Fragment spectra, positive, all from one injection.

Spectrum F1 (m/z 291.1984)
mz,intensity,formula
67.054,620,C5H7+
79.054,478,C6H7+
81.069,787,C6H9+
91.053,492,C7H7+
93.070,394,C7H9+
95.085,999,C7H11+
109.101,450,C8H13+
123.116,407,C9H15+
129.069,425,C10H9+
131.086,496,C10H11+
Annotation: The ion is C18H27O3+. (p = 0.99). Retention 353 s.

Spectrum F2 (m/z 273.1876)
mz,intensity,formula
79.054,384,C6H7+
91.053,586,C7H7+
105.070,549,C8H9+
131.084,738,
145.101,465,C11H13+
171.116,403,C13H15+
213.163,498,C16H21+ loss of C2H4O2
227.178,987,C17H23+ loss of CH2O2
255.175,515,C18H23O+ loss of H2O
273.185,999,C18H25O2+ (precursor)
Annotation: The ion is C18H25O2+. (p = 0.99). Retention 354 s.

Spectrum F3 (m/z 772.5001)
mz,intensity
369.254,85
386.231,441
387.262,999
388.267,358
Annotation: No confident match or formula. Retention 368 s.

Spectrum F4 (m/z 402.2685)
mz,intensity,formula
177.041,172,C9H7NO3+•
178.049,327,C9H8NO3+
192.065,407,C10H10NO3+
193.070,162,
204.067,135,
218.081,171,C12H12NO3+
232.097,141,C13H14NO3+
384.254,318,C24H34NO3+ loss of H2O
385.255,201,
402.263,999,C24H36NO4+ (precursor)
Annotation: Ion C24H36NO4+, likely [M+H]+ of C24H35NO4; structure open. (p = 0.94). Retention 384 s.

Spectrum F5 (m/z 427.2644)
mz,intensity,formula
95.085,82,C7H11+
130.048,66,
149.072,90,
177.065,999,C9H9N2O2+
178.049,70,C9H8NO3+
178.074,950,C9H10N2O2+•
179.075,164,
367.238,109,C23H31N2O2+ loss of C2H4O2
384.213,88,
425.193,231,
Annotation: Ion C25H35N2O4+, likely [M+H]+ of C25H34N2O4; structure open. (p = 0.93). Retention 392 s.
Possible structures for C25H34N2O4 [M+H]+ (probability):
  CC(=O)OC1CCC23Oc4c(c(O)cc5c4CNC5=N)CC2(C)C(C)CCC3C1(C)C: 0.18
  not listed: 0.82

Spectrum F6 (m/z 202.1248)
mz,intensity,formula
91.054,444,C7H7+
103.053,66,C8H7+ loss of C5H9NO
105.071,80,
115.979,146,
116.048,119,C8H6N+ loss of C5H10O
117.057,169,C8H7N+•
118.064,295,C8H8N+ loss of C5H8O
146.059,999,C9H8NO+ loss of C4H8
147.064,98,
202.125,78,
Annotation: The ion is C13H16NO+. (p = 0.99). Retention 393 s.

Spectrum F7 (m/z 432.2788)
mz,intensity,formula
178.048,84,
191.057,83,
192.064,65,C10H10NO3+
204.065,244,C11H10NO3+
216.066,61,C12H10NO3+
222.076,592,C11H12NO4+
223.080,63,
414.263,999,C25H36NO4+ loss of H2O
415.266,228,
416.267,66,
Annotation: Ion C25H38NO5+, likely [M+H]+ of C25H37NO5; structure open. (p = 0.96). Retention 398 s.

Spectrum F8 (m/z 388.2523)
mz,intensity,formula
122.023,57,C6H4NO2+
150.055,100,C8H8NO2+
161.059,52,C10H9O2+
178.050,999,C9H8NO3+
179.054,101,
189.090,45,C12H13O2+
190.049,76,C10H8NO3+
204.065,62,C11H10NO3+
234.112,166,C13H16NO3+
370.237,110,C23H32NO3+ loss of H2O
Annotation: Ion C23H34NO4+, likely [M+H]+ of C23H33NO4; structure open. Likely class: Prenol lipids. (p = 0.97). Retention 404 s.

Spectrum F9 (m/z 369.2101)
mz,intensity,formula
95.085,254,C7H11+
151.038,263,C8H7O3+
163.039,240,C9H7O3+
178.049,335,
179.033,999,C9H7O4+
219.065,367,C12H11O4+
245.080,562,C14H13O4+
259.095,274,C15H15O4+
353.210,404,
369.205,243,C23H29O4+ (precursor)
Annotation: The ion is C23H29O4+. (p = 0.99). Retention 419 s.

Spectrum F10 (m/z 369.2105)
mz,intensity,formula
81.069,181,C6H9+
137.131,188,C10H17+
151.039,207,C8H7O3+
179.033,999,C9H7O4+
199.075,211,C13H11O2+
219.064,440,C12H11O4+
227.069,256,C14H11O3+
245.081,575,C14H13O4+
259.097,236,C15H15O4+
353.210,227,
Annotation: The ion is C23H29O4+. (p = 0.99). Retention 422 s.

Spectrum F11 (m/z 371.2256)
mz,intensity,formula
81.069,81,C6H9+
135.042,63,
163.039,510,C9H7O3+
165.053,258,C9H9O3+
217.085,120,C13H13O3+
229.087,66,C14H13O3+
353.209,999,C23H29O3+ loss of H2O
354.214,251,
355.225,121,
371.220,108,C23H31O4+ (precursor)
Annotation: The ion is C23H31O4+. (p = 1.00). Retention 442 s.
Possible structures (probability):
  Daurichromenic acid, CC(C)=CCCC(C)=CCCC1(C)C=Cc2c(cc(C)c(C(=O)O)c2O)O1 as [M+H]+: 0.10
  CC(C)=CCCC(C)=CCCC1(C)Oc2c(C=O)c(CO)cc(O)c2CC1O as [M+H-H2O]+: 0.10
  not listed: 0.80

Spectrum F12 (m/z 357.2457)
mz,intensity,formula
79.055,102,C6H7+
81.069,69,C6H9+
95.085,58,C7H11+
107.048,89,C7H7O+
137.061,85,
163.038,999,C9H7O3+
164.042,111,
165.054,153,C9H9O3+
219.101,70,C13H15O3+
357.242,563,C23H33O3+ (precursor)
Annotation: The ion is C23H33O3+. (p = 0.97). Retention 443 s.
Possible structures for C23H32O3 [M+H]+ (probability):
  CC(C)=CCCC(C)=CCCC(C)=CCc1c(O)cc(C)c(C=O)c1O: 0.07
  1-Formylneogrifolin, CC(C)=CCCC(C)=CCCC(C)=CCc1c(C)c(C=O)cc(O)c1O: 0.05
  not listed: 0.88

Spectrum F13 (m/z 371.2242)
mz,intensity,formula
81.069,110,C6H9+
95.085,98,C7H11+
163.038,575,C9H7O3+
165.054,171,C9H9O3+
217.084,134,C13H13O3+
229.084,115,
353.210,999,C23H29O3+ loss of H2O
354.212,216,
355.224,124,
371.221,128,C23H31O4+ (precursor)
Annotation: The ion is C23H31O4+. (p = 1.00). Retention 444 s.
Possible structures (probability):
  Daurichromenic acid, CC(C)=CCCC(C)=CCCC1(C)C=Cc2c(cc(C)c(C(=O)O)c2O)O1 as [M+H]+: 0.10
  CC(C)=CCCC(C)=CCCC1(C)Oc2c(C=O)c(CO)cc(O)c2CC1O as [M+H-H2O]+: 0.10
  not listed: 0.80

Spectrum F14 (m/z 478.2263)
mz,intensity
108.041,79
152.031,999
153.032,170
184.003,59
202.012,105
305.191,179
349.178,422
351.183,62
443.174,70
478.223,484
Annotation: Not annotated. Retention 462 s.

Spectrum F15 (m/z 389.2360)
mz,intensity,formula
81.069,105,C6H9+
95.084,100,
135.044,126,C8H7O2+
163.038,999,C9H7O3+
164.041,73,
177.018,143,
353.210,320,C23H29O3+ loss of 2 H2O
355.225,73,
371.220,838,
372.223,116,
Annotation: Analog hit: Ustusoic acid A | CC=CC=CC=CC(=O)OC1C=C(CO)C(O)(C(=O)O)C2(C)CCCC(C)(C)C12 | [M+H]+ | delta -15.9949 | -O. So [M+H]+ of C23H32O5. The formula is firmer than the structure. Retention 463 s.

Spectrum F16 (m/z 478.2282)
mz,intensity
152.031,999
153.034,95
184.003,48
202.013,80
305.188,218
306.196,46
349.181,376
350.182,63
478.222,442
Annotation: Unassigned. Retention 466 s.

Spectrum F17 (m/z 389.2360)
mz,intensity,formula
151.039,47,C8H7O3+
163.038,422,C9H7O3+
165.055,42,C9H9O3+
217.085,62,C13H13O3+
297.149,46,
353.211,999,C23H29O3+ loss of 2 H2O
354.214,238,
355.220,57,
371.220,266,C23H31O4+ loss of H2O
372.225,64,
Annotation: The ion is C23H33O5+. (p = 1.00). Retention 477 s.

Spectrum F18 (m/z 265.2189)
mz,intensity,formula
67.054,508,C5H7+
79.053,795,C6H7+
81.070,999,C6H9+
91.054,998,C7H7+
93.070,653,C7H9+
95.085,545,C7H11+
105.069,698,C8H9+
133.102,585,C10H13+
147.115,577,
189.163,876,C14H21+ loss of C3H8O2
Annotation: The ion is C17H29O2+. (p = 0.99). Retention 478 s.

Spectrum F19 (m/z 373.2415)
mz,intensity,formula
81.069,41,C6H9+
107.049,67,C7H7O+
135.043,134,C8H7O2+
145.028,44,C9H5O2+
163.039,999,C9H7O3+
164.042,89,
165.053,55,
219.101,40,
355.227,750,C23H31O3+ loss of H2O
356.229,176,
Annotation: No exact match. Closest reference: Ustusoic acid A, CC=CC=CC=CC(=O)OC1C=C(CO)C(O)(C(=O)O)C2(C)CCCC(C)(C)C12 ([M+H]+ 405.2272), shifted by -31.9898 (-O2). Formula C23H32O4, [M+H]+. Suggests two oxygens fewer. The formula is firmer than the structure. Retention 480 s.

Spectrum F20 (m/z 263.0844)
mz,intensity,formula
81.069,164,
91.054,189,
95.085,128,
119.085,151,
140.049,919,C10H6N+
141.052,155,
167.060,999,C11H7N2+ loss of C5H4O2
185.070,902,
213.067,365,C12H9N2O2+ loss of C4H2
263.082,278,C16H11N2O2+ (precursor)
Annotation: Ion C16H11N2O2+, likely [M+H]+ of C16H10N2O2; structure open. (p = 0.98). Retention 480 s.
Possible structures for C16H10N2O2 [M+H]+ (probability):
  furan-2-yl(9H-pyrido[3,4-b]indol-1-yl)methanone, O=C(c1ccco1)c1nccc2c1[nH]c1ccccc12: 0.49
  not listed: 0.51

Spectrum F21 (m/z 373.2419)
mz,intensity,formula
81.069,42,C6H9+
107.049,57,C7H7O+
135.044,136,C8H7O2+
145.028,48,C9H5O2+
163.039,999,C9H7O3+
164.042,83,
165.054,45,C9H9O3+
355.227,683,C23H31O3+ loss of H2O
356.230,155,
Annotation: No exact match. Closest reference: Ustusoic acid A, CC=CC=CC=CC(=O)OC1C=C(CO)C(O)(C(=O)O)C2(C)CCCC(C)(C)C12 ([M+H]+ 405.2272), shifted by -31.9898 (-O2). Ion C23H33O4+, neutral C23H32O4. Reads as two oxygens fewer. Treat the relationship as a lead only. Retention 482 s.

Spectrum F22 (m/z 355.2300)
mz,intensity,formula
69.069,55,C5H9+
79.054,52,C6H7+
107.049,73,C7H7O+
135.042,107,
163.038,999,C9H7O3+
164.042,93,
165.053,242,C9H9O3+
219.100,49,C13H15O3+
231.100,75,C14H15O3+
355.228,336,C23H31O3+ (precursor)
Annotation: The ion is C23H31O3+. (p = 0.98). Retention 483 s.

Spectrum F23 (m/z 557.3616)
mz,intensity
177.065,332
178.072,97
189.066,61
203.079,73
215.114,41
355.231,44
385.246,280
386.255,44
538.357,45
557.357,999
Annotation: Unknown. Retention 490 s.

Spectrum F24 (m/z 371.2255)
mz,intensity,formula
135.043,124,C8H7O2+
151.038,120,C8H7O3+
163.039,999,C9H7O3+
177.065,113,
179.033,773,C9H7O4+
189.065,121,
203.080,96,
353.211,146,C23H29O3+ loss of H2O
355.226,691,
369.253,336,
Annotation: The ion is C23H31O4+. (p = 1.00). Retention 495 s.

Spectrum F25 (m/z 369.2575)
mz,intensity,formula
163.040,44,
177.065,306,C9H9N2O2+
178.072,91,C9H10N2O2+•
179.033,165,
189.066,251,C10H9N2O2+
203.081,260,C11H11N2O2+
215.117,74,C13H15N2O+
217.096,122,C12H13N2O2+
353.210,66,
369.253,999,C23H33N2O2+ (precursor)
Annotation: Ion C23H33N2O2+, likely [M+H]+ of C23H32N2O2; structure open. (p = 0.96). Retention 498 s.

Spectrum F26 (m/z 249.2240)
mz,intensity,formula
67.053,796,C5H7+
81.069,655,C6H9+
93.067,419,
95.085,999,C7H11+
107.083,282,
109.100,361,C8H13+
123.117,299,C9H15+
135.117,440,C10H15+
137.131,261,
149.136,336,
Annotation: The ion is C17H29O+. (p = 1.00). Retention 503 s.

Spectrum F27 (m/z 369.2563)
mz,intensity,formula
163.039,175,
177.065,264,C9H9N2O2+
178.072,62,
179.033,59,
189.065,260,C10H9N2O2+
203.081,223,C11H11N2O2+
215.118,59,C13H15N2O+
217.095,117,C12H13N2O2+
353.210,209,
369.253,999,C23H33N2O2+ (precursor)
Annotation: Ion C23H33N2O2+, likely [M+H]+ of C23H32N2O2; structure open. (p = 0.94). Retention 504 s.

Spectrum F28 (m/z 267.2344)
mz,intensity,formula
67.053,440,
79.053,397,C6H7+
81.070,876,C6H9+
93.070,618,C7H9+
95.085,815,C7H11+
107.084,388,C8H11+
109.101,999,C8H13+
121.099,598,
149.131,434,
175.147,399,
Annotation: The ion is C17H31O2+. (p = 0.99). Retention 505 s.

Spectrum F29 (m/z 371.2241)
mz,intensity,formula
135.043,134,C8H7O2+
163.038,999,C9H7O3+
165.054,161,C9H9O3+
177.065,200,
189.065,152,
203.080,176,
353.210,883,C23H29O3+ loss of H2O
354.213,216,
355.226,224,
369.253,592,
Annotation: The ion is C23H31O4+. (p = 1.00). Retention 507 s.

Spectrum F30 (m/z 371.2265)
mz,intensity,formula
81.070,105,C6H9+
95.085,49,C7H11+
107.049,47,C7H7O+
135.044,80,C8H7O2+
163.038,513,C9H7O3+
217.085,94,C13H13O3+
221.080,61,C12H13O4+
229.086,69,C14H13O3+
353.210,999,C23H29O3+ loss of H2O
354.213,230,
Annotation: The ion is C23H31O4+. (p = 1.00). Retention 513 s.
Possible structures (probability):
  Daurichromenic acid, CC(C)=CCCC(C)=CCCC1(C)C=Cc2c(cc(C)c(C(=O)O)c2O)O1 as [M+H]+: 0.10
  CC(C)=CCCC(C)=CCCC1(C)Oc2c(C=O)c(CO)cc(O)c2CC1O as [M+H-H2O]+: 0.10
  not listed: 0.80

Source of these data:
Source: Stachybotrys
Acquired on: Xevo G2 Q-Tof
Project: Stachybotrys at
